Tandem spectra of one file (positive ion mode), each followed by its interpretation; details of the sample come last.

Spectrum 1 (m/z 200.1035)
70.065  460 "C4H8N+"
107.050  25
113.071  391 "C5H9N2O+"
114.055  92 "C5H8NO2+"
115.087  89 "C5H11N2O+"
116.071  23
159.077  999 "C6H11N2O3+"
Interpretation: The ion is C8H14N3O3+. Class: Carboxylic acids and derivatives. tR 579 s. Energy setting: 40.

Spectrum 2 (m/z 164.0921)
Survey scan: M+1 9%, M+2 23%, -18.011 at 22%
55.055  262 "C4H7+"
55.901  55
56.050  131 "C3H6N+"
73.065  62 "C4H9O+"
74.024  593 "C2H4NO2+"
82.014  154
82.065  464 "C5H8N+"
83.049  133 "C5H7O+"
86.032  57
100.024  311
100.040  143 "C4H6NO2+"
100.076  999 "C5H10NO+"
101.060  973 "C5H9O2+"
105.034  108
106.037  176
118.035  83
118.051  58 "C4H8NO3+"
118.086  320 "C5H12NO2+"
120.012  92
128.071  223 "C6H10NO2+"
146.081  210 "C6H12NO3+"
164.092  561 "C6H14NO4+ (precursor)"
Interpretation: Ion C6H14NO4+, likely [M+H]+ of C6H13NO4; structure open. Class: Carboxylic acids and derivatives. tR 572 s. Energy setting: 40.
Ranked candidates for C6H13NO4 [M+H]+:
2-amino-5,6-dihydroxyhexanoic acid, NC(CCC(O)CO)C(=O)O: 15%
2-amino-6,6-dihydroxyhexanoic acid, NC(CCCC(O)O)C(=O)O: 6%
other: 79%

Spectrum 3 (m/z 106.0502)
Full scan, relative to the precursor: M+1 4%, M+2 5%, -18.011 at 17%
60.045  999 "C2H6NO+"
70.065  456
78.038  73
88.040  131 "C3H6NO2+"
88.076  529
Interpretation: The ion is C3H8NO3+. Class: Carboxylic acids and derivatives. May be an in-source fragment. tR 581 s. Energy setting: 40.

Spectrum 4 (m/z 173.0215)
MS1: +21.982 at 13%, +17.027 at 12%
55.055  94
57.034  29
67.054  24
75.044  24
83.049  103
98.984  999 "H4O4P+"
101.060  112
110.105  31
111.044  195
127.075  33
129.055  37
155.071  153
Interpretation: Ion C3H10O6P+, likely [M+H]+ of C3H9O6P; structure open. tR 579 s. Energy setting: 40.
Ranked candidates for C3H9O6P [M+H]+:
Glycerol 3-phosphate, O=P(O)(O)OCC(O)CO: 17%
Glycerol 2-phosphate, O=P(O)(O)OC(CO)CO: 8%
1,1-dihydroxypropan-2-yl dihydrogen phosphate, CC(OP(=O)(O)O)C(O)O: 4%
1,2-dihydroxypropyl dihydrogen phosphate, CC(O)C(O)OP(=O)(O)O: 4%
other: 67%

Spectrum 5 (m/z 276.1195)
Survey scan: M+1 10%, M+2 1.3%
84.045  951 "C4H6NO+"
101.071  115 "C4H9N2O+"
102.055  67 "C4H8NO2+"
130.050  999 "C5H8NO3+"
147.077  747 "C5H11N2O3+"
168.066  76 "C8H10NO3+"
195.077  25 "C9H11N2O3+"
196.061  32 "C9H10NO4+"
213.087  25 "C9H13N2O4+"
234.187  33
259.095  24
276.119  182 "C10H18N3O6+ (precursor)"
Interpretation: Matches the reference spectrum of gamma-Glutamylglutamine. Formula C10H17N3O6, ion [M+H]+, structure OC(=O)C(N)CCC(=O)NC(CCC(N)=O)C(=O)O. Ambiguous: Glu-Gln (NC(=O)CCC(NC(=O)C(N)CCC(=O)O)C(=O)O) fits too. (Organic acids and derivatives > Carboxylic acids and derivatives). tR 579 s. Energy setting: 40.

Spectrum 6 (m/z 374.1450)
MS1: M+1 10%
120.081  56 "C8H10N+"
121.065  40 "C8H9O+"
148.076  101 "C9H10NO+"
149.060  59 "C9H9O2+"
149.084  27
165.079  112 "C9H11NO2+•"
180.102  999 "C10H14NO2+"
356.135  210 "C16H22NO8+"
374.148  41 "C16H24NO9+ (precursor)"
Interpretation: Ion C16H24NO9+, likely [M+H]+ of C16H23NO9; structure open. Class: Organooxygen compounds. tR 571 s. Energy setting: 40.
Ranked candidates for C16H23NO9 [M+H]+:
CNCC(O)c1ccc(OC2OC(C(=O)O)C(O)C(O)C2O)c(OC)c1: 44%
other: 56%

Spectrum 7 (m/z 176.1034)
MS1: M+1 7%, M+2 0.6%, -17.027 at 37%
70.065  823 "C4H8N+"
113.071  691 "C5H9N2O+"
114.055  111 "C5H8NO2+"
115.087  128 "C5H11N2O+"
116.071  102 "C5H10NO2+ from *CCCC(N)C(=O)O"
141.066  20
159.077  999 "C6H11N2O3+"
176.104  45 "C6H14N3O3+ (precursor)"
Interpretation: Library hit: Citrulline; C6H13N3O3; [M+H]+; C(CCNC(N)=O)C(N)C(=O)O. Isomers are not excluded. Class: Organic acids and derivatives > Carboxylic acids and derivatives. tR 579 s. Energy setting: 40.

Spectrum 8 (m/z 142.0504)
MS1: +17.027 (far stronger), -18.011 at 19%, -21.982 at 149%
62.967  150
68.050  206 "C4H6N+"
70.066  187 "C4H8N+"
72.888  156
96.045  338 "C5H6NO+"
114.055  314 "C5H8NO2+"
118.968  301
142.050  999 "C6H8NO3+ (precursor)"
Interpretation: The ion is C6H8NO3+. tR 577 s. Energy setting: 40.
Ranked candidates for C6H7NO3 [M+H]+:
3-methyl-5-oxo-1,2-dihydropyrrole-2-carboxylic acid, CC1=CC(=O)NC1C(=O)O: 20%
N-(4-methyl-5-oxo-2H-furan-3-yl)formamide, CC1=C(NC=O)COC1=O: 9%
5-prop-1-en-2-yl-1,3-oxazolidine-2,4-dione, C=C(C)C1OC(=O)NC1=O: 3%
other: 68%

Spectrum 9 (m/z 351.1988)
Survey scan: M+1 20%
64.070  41
66.015  39
70.065  301 "C4H8N+"
70.965  42
83.985  45
101.870  43
113.071  317 "C5H9N2O+"
114.055  51 "C5H8NO2+"
116.071  69 "C5H10NO2+"
159.077  999 "C6H11N2O3+"
176.103  693 "C6H14N3O3+"
Interpretation: The ion is C12H27N6O6+. Class: Carboxylic acids and derivatives. tR 573 s. Energy setting: 40.

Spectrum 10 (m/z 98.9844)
71.049  8
80.974  19 "H2O3P+"
82.029  10
98.984  999 "H4O4P+ (precursor)"
Interpretation: The ion is H4O4P+. May be an in-source fragment. tR 579 s. Energy setting: 40.

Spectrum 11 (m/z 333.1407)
70.065  431 "C4H8N+"
71.049  42 "C4H7O+"
74.024  53 "C2H4NO2+"
84.044  51 "C4H6NO+"
88.039  227 "C3H6NO2+"
98.984  63
112.075  42 "C6H10NO+"
113.071  67 "C5H9N2O+"
114.055  78 "C5H8NO2+"
115.087  320 "C5H11N2O+"
116.070  116 "C5H10NO2+"
134.045  66 "C4H8NO4+"
157.097  68 "C7H13N2O2+"
158.081  154 "C7H12NO3+"
158.094  48
159.077  83 "C6H11N2O3+"
200.103  51 "C8H14N3O3+"
201.087  70 "C8H13N2O4+"
212.096  176
245.138  80
315.131  45 "C12H19N4O6+"
333.141  999 "C12H21N4O7+ (precursor)"
Interpretation: Ion C12H21N4O7+, likely [M+H]+ of C12H20N4O7; structure open. Class: Carboxylic acids and derivatives. tR 573 s. Energy setting: 40.
Ranked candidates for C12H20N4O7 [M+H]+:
CC(=O)NC(CCCNC(=N)NC(CC(=O)O)C(=O)O)C(=O)O (in silico): 22%
other: 78%

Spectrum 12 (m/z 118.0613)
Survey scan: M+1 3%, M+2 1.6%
58.066  150
59.073  155
72.056  689
73.040  302 "C2H5N2O+"
76.040  835 "C2H6NO2+"
77.901  93
81.044  95
100.997  89
101.035  745 "C3H5N2O2+"
118.061  999 "C3H8N3O2+ (precursor)"
Interpretation: Ion C3H8N3O2+, likely [M+H]+ of C3H7N3O2; structure open. Class: Carboxylic acids and derivatives. tR 574 s. Energy setting: 40.

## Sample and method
Mass spectrometer: Thermo Q Exactive HF-X Orbitrap
Sample: run type: pooled QC; method: positive ion data-dependent MS/MS; material: Blood (serum); chromatography: HILIC; SeQuant ZIC- pHILIC (150 x 2.1mm,5um)
Data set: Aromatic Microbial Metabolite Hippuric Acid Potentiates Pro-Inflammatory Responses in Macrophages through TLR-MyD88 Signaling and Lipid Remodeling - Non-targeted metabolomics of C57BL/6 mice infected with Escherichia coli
